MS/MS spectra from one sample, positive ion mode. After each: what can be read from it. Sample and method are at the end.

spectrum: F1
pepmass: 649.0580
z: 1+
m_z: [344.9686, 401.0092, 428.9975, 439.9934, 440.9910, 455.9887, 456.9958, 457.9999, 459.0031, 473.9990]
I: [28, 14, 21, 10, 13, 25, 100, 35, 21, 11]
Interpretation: Formula only (level 4): C19H14F2N8O16, [M+H]+. Retention time: 2.0 min.

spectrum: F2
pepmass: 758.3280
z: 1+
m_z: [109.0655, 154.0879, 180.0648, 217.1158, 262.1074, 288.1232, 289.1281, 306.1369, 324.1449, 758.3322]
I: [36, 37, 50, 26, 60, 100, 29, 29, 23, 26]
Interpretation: Ion C38H45FN9O5S+; neutral C38H44FN9O5S, RDBE 21; structure open. Retention time: 3.5 min.

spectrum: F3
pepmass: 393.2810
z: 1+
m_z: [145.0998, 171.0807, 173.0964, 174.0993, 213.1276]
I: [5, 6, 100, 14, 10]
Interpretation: The ion is C27H37O2+. (p = 0.97). Retention time: 7.4 min.
Peak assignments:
- 171.0807: C12H11O+
- 173.0964: C12H13O+
- 213.1276: C15H17O+

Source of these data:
MS platform: Xevo TQ MS
Run type: pooled QC
Dataset: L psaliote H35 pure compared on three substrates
